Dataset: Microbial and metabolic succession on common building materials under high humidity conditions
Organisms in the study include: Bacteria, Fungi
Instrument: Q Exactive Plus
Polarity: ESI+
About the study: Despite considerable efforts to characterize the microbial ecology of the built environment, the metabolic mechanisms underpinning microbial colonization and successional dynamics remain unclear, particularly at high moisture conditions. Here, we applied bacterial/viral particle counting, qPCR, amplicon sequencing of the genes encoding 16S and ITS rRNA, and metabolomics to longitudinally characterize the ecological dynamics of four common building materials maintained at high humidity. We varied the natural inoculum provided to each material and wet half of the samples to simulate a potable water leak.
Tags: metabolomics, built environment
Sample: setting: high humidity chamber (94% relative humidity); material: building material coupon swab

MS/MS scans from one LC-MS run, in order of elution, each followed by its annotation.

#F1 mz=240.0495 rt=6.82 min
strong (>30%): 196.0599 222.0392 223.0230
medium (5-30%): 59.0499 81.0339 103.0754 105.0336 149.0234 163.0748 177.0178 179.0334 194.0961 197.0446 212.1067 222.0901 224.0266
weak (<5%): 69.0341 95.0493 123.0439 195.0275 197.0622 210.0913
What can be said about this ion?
The ion is C10H10NO6+. Confidence 0.99.
Annotated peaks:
- 81.0339 C5H5O+
- 95.0493 C6H7O+
- 105.0336 C7H5O+
- 149.0234 C8H5O3+ (C2H5NO3 lost)
- 177.0178 C9H5O4+ (CH5NO2 lost)
- 179.0334 C9H7O4+ (CH3NO2 lost)
- 196.0599 C9H10NO4+ (CO2 lost)
- 197.0446 C9H9O5+ (HNCO lost)
- 222.0392 C10H8NO5+ (H2O lost)
- 223.0230 C10H7O6+ (NH3 lost)

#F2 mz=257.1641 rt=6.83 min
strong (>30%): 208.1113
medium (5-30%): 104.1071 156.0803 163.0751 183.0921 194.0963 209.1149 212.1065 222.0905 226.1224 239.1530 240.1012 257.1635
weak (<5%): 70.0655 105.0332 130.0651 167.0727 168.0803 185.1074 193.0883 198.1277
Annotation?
C16H21N2O+; most likely C16H20N2O as [M+H]+. No structure assigned. Class: Ergoline and derivatives. Confidence 1.00.
Chance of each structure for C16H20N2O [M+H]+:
- Chanoclavine-I, CNC1Cc2c[nH]c3cccc(c23)C1C=C(C)CO, p=0.45
- Paliclavine, C=C(C)C(O)C1c2cccc3[nH]cc(c23)CC1NC, p=0.13
- Fumigaclavine B, CC1CN(C)C2Cc3c[nH]c4cccc(c34)C2C1O, p=0.08
- other, p=0.34
Annotated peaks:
- 104.1071 C5H14NO+
- 156.0803 C11H10N+
- 183.0921 C12H11N2+ (C4H10O lost)
- 194.0963 C14H12N+ (C2H9NO lost)
- 208.1113 C15H14N+ (CH7NO lost)
- 212.1065 C14H14NO+ (C2H7N lost)
- 226.1224 C15H16NO+ (CH5N lost)
- 239.1530 C16H19N2+ (H2O lost)
- 257.1635 precursor

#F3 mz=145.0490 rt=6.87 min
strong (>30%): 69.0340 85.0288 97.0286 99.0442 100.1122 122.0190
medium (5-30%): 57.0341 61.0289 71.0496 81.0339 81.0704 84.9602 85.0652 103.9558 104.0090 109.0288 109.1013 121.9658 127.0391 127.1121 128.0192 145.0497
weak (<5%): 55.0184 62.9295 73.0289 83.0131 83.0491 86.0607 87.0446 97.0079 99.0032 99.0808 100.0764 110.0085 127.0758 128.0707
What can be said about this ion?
The ion is C6H9O4+. Confidence 0.99.
Annotated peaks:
- 55.0184 C3H3O+ (C3H6O3 lost)
- 57.0341 C3H5O+ (C3H4O3 lost)
- 61.0289 C2H5O2+ (C4H4O2 lost)
- 69.0340 C4H5O+ (C2H4O3 lost)
- 71.0496 C4H7O+ (C2H2O3 lost)
- 81.0339 C5H5O+ (CH2O2 + H2O lost)
- 85.0288 C4H5O2+ (C2H4O2 lost)
- 97.0286 C5H5O2+ (CH4O2 lost)
- 99.0442 C5H7O2+ (CH2O2 lost)
- 109.0288 C6H5O2+ (2 H2O lost)
- 127.0391 C6H7O3+ (H2O lost)
- 145.0497 precursor

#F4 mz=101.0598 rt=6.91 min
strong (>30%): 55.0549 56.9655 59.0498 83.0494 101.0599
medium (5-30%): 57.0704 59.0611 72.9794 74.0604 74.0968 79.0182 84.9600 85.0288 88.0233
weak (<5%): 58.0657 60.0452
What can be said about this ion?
The ion is C5H9O2+. May be an in-source fragment. Confidence 1.00.
Annotated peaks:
- 55.0549 C4H7+ (CH2O2 lost)
- 57.0704 C4H9+ (CO2 lost)
- 59.0498 C3H7O+ (C2H2O lost)
- 83.0494 C5H7O+ (H2O lost)
- 85.0288 C4H5O2+ (CH4 lost)
- 101.0599 precursor

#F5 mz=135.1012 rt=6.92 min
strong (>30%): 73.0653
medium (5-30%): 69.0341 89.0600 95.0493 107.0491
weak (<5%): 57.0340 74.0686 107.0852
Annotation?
The ion is C6H15O3+. Class: Organooxygen compounds. Confidence 1.00.
Annotated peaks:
- 69.0341 C4H5O+ (C2H10O2 lost)
- 73.0653 C4H9O+ (C2H6O2 lost)
- 89.0600 C4H9O2+ (C2H6O lost)

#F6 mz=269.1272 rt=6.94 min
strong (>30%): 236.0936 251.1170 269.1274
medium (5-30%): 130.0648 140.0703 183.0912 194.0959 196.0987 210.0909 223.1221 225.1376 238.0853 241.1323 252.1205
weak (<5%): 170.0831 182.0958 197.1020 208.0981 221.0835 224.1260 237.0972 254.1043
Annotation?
The ion is C16H17N2O2+. Confidence 1.00.
Annotated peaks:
- 130.0648 C9H8N+
- 140.0703 C7H10NO2+
- 183.0912 C12H11N2+ (C4H6O2 lost)
- 194.0959 C14H12N+ (C2H5NO2 lost)
- 196.0987 C13H12N2+•
- 210.0909 C14H12NO+ (C2H5NO lost)
- 223.1221 C15H15N2+ (CH2O2 lost)
- 225.1376 C15H17N2+ (CO2 lost)
- 236.0936 C15H12N2O+•
- 238.0853 C15H12NO2+ (CH5N lost)
- 241.1323 C15H17N2O+ (CO lost)
- 251.1170 C16H15N2O+ (H2O lost)
- 269.1274 precursor

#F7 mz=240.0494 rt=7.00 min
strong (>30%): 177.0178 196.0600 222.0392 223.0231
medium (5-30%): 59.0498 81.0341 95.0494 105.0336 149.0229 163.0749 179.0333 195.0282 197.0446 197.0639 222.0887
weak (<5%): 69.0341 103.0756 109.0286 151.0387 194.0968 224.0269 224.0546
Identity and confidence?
The ion is C10H10NO6+. Confidence 0.95.
Annotated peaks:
- 81.0341 C5H5O+
- 95.0494 C6H7O+
- 105.0336 C7H5O+
- 109.0286 C6H5O2+
- 149.0229 C8H5O3+ (C2H5NO3 lost)
- 177.0178 C9H5O4+ (CH5NO2 lost)
- 179.0333 C9H7O4+ (CH3NO2 lost)
- 195.0282 C9H7O5+ (CH3NO lost)
- 196.0600 C9H10NO4+ (CO2 lost)
- 197.0446 C9H9O5+ (HNCO lost)
- 222.0392 C10H8NO5+ (H2O lost)
- 223.0231 C10H7O6+ (NH3 lost)

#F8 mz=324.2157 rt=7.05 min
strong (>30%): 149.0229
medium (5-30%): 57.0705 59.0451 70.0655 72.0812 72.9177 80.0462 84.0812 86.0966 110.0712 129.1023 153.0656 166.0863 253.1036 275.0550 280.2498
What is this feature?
The ion is C18H30NO4+. Class: Benzene and substituted derivatives. Confidence 0.98.
Annotated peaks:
- 57.0705 C4H9+
- 70.0655 C4H8N+
- 72.0812 C4H10N+
- 84.0812 C5H10N+
- 86.0966 C5H12N+
- 149.0229 C8H5O3+
- 166.0863 C9H12NO2+

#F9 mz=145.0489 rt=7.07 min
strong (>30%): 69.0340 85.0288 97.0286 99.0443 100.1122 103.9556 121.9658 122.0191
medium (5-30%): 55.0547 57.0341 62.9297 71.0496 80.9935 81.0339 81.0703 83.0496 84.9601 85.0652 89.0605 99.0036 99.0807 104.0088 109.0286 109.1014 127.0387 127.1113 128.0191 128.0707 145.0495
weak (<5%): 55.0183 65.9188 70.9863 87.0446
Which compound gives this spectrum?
The ion is C6H9O4+. Confidence 0.99.
Annotated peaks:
- 55.0183 C3H3O+ (C3H6O3 lost)
- 55.0547 C4H7+ (C2H2O4 lost)
- 57.0341 C3H5O+ (C3H4O3 lost)
- 69.0340 C4H5O+ (C2H4O3 lost)
- 71.0496 C4H7O+ (C2H2O3 lost)
- 81.0339 C5H5O+ (CH2O2 + H2O lost)
- 83.0496 C5H7O+ (CH2O3 lost)
- 85.0288 C4H5O2+ (C2H4O2 lost)
- 87.0446 C4H7O2+ (C2H2O2 lost)
- 89.0605 C4H9O2+ (C2O2 lost)
- 97.0286 C5H5O2+ (CH4O2 lost)
- 99.0443 C5H7O2+ (CH2O2 lost)
- 109.0286 C6H5O2+ (2 H2O lost)
- 127.0387 C6H7O3+ (H2O lost)
- 145.0495 precursor

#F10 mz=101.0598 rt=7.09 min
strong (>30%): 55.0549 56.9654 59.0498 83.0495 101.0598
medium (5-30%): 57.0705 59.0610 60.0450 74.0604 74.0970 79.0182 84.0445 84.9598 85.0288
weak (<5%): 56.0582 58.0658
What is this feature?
The ion is C5H9O2+. May be an in-source fragment. Confidence 1.00.
Annotated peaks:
- 55.0549 C4H7+ (CH2O2 lost)
- 57.0705 C4H9+ (CO2 lost)
- 59.0498 C3H7O+ (C2H2O lost)
- 83.0495 C5H7O+ (H2O lost)
- 85.0288 C4H5O2+ (CH4 lost)
- 101.0598 precursor

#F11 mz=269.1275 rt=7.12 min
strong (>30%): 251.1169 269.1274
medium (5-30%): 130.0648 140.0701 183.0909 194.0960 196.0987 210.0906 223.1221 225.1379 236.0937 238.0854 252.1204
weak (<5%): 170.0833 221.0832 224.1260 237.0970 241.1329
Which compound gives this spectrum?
C16H17N2O2+; most likely C16H16N2O2 as [M+H]+. No structure assigned. Confidence 0.87.
Chance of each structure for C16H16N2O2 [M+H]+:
- Rugulovasine B, CNC1Cc2c[nH]c3cccc(c23)C12C=C(C)C(=O)O2, p=0.48
- CC1=CC2(O)c3cccc4[nH]cc(c34)CC2N(C)C1=O, p=0.17
- other, p=0.35
Annotated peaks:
- 130.0648 C9H8N+
- 140.0701 C7H10NO2+
- 183.0909 C12H11N2+ (C4H6O2 lost)
- 194.0960 C14H12N+ (C2H5NO2 lost)
- 196.0987 C13H12N2+•
- 210.0906 C14H12NO+ (C2H5NO lost)
- 223.1221 C15H15N2+ (CH2O2 lost)
- 225.1379 C15H17N2+ (CO2 lost)
- 236.0937 C15H12N2O+•
- 238.0854 C15H12NO2+ (CH5N lost)
- 251.1169 C16H15N2O+ (H2O lost)
- 269.1274 precursor

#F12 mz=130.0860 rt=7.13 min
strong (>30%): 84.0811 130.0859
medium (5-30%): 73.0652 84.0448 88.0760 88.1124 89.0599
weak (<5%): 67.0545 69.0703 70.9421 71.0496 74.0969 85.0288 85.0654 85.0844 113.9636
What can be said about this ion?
C6H12NO2+; most likely C6H11NO2 as [M+H]+. No structure assigned. Confidence 0.96.
Annotated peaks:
- 73.0652 C4H9O+ (C2H3NO lost)
- 84.0448 C4H6NO+ (C2H6O lost)
- 84.0811 C5H10N+ (CH2O2 lost)
- 85.0288 C4H5O2+ (C2H7N lost)
- 88.0760 C4H10NO+ (C2H2O lost)
- 89.0599 C4H9O2+ (C2H3N lost)
- 130.0859 precursor

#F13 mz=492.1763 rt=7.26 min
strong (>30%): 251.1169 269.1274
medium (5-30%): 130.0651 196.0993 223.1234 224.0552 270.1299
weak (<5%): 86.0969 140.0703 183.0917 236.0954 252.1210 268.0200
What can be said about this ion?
No confident match or formula.

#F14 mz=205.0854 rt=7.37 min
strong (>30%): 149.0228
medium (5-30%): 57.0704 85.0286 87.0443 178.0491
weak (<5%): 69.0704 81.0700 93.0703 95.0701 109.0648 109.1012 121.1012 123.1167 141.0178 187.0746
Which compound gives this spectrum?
The ion is C12H13O3+. Confidence 1.00.
Annotated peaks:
- 57.0704 C4H9+
- 85.0286 C4H5O2+
- 87.0443 C4H7O2+
- 149.0228 C8H5O3+ (C4H8 lost)

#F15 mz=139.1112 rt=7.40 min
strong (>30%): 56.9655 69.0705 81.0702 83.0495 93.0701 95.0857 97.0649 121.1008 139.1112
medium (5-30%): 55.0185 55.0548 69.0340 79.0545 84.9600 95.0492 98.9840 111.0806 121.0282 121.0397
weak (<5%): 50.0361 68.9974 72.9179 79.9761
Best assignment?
The ion is C9H15O+. Confidence 1.00.
Chance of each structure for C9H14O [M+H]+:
- Trans,cis-2,6-Nonadienal, CCC=CCCC=CC=O, p=0.14
- 7-methyloct-6-en-1-yn-3-ol, C#CC(O)CCC=C(C)C, p=0.05
- CC(C)C1C=CC(=O)CC1, p=0.05
- other, p=0.76
Annotated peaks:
- 55.0185 C3H3O+ (C6H12 lost)
- 55.0548 C4H7+ (C5H8O lost)
- 69.0340 C4H5O+ (C5H10 lost)
- 69.0705 C5H9+ (C4H6O lost)
- 79.0545 C6H7+ (C3H8O lost)
- 81.0702 C6H9+ (C3H6O lost)
- 83.0495 C5H7O+ (C4H8 lost)
- 93.0701 C7H9+ (C2H6O lost)
- 95.0492 C6H7O+ (C3H8 lost)
- 95.0857 C7H11+ (C2H4O lost)
- 97.0649 C6H9O+ (C3H6 lost)
- 111.0806 C7H11O+ (C2H4 lost)
- 121.1008 C9H13+ (H2O lost)
- 139.1112 precursor

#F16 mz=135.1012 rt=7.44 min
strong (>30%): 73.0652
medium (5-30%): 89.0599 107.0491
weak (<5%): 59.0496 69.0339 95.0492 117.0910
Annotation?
The ion is C6H15O3+. Class: Organooxygen compounds. Confidence 1.00.
Annotated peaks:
- 59.0496 C3H7O+ (C3H8O2 lost)
- 69.0339 C4H5O+ (C2H10O2 lost)
- 73.0652 C4H9O+ (C2H6O2 lost)
- 89.0599 C4H9O2+ (C2H6O lost)

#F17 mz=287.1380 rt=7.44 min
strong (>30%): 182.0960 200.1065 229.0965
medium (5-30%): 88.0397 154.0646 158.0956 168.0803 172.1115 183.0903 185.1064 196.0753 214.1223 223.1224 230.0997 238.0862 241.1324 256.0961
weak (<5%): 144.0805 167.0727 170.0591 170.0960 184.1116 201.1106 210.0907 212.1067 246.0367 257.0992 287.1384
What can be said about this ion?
The ion is C16H19N2O3+. Confidence 0.99.
Annotated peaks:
- 88.0397 C3H6NO2+
- 154.0646 C11H8N+
- 158.0956 C11H12N+
- 168.0803 C12H10N+
- 172.1115 C12H14N+
- 182.0960 C13H12N+
- 184.1116 C13H14N+
- 185.1064 C12H13N2+
- 196.0753 C13H10NO+ (C3H9NO2 lost)
- 200.1065 C13H14NO+ (C3H5NO2 lost)
- 214.1223 C14H16NO+ (C2H3NO2 lost)
- 223.1224 C15H15N2+ (CH2O2 + H2O lost)
- 229.0965 C13H13N2O2+ (C3H6O lost)
- 238.0862 C15H12NO2+ (CH7NO lost)
- 241.1324 C15H17N2O+ (CH2O2 lost)
- 256.0961 C15H14NO3+ (CH5N lost)
- 287.1384 precursor

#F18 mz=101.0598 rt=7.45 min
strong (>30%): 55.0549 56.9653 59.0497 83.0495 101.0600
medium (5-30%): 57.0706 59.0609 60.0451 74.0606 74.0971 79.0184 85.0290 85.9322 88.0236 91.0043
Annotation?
C5H9O2+; most likely C5H8O2 as [M+H]+. No structure assigned. Confidence 0.99.
Chance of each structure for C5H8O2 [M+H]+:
- Acetylacetone, CC(=O)CC(C)=O, p=0.35
- 4-Oxopentanal, CC(=O)CCC=O, p=0.10
- Glutaraldehyde, O=CCCCC=O, p=0.09
- other, p=0.46
Annotated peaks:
- 55.0549 C4H7+ (CH2O2 lost)
- 57.0706 C4H9+ (CO2 lost)
- 59.0497 C3H7O+ (C2H2O lost)
- 83.0495 C5H7O+ (H2O lost)
- 85.0290 C4H5O2+ (CH4 lost)
- 101.0600 precursor
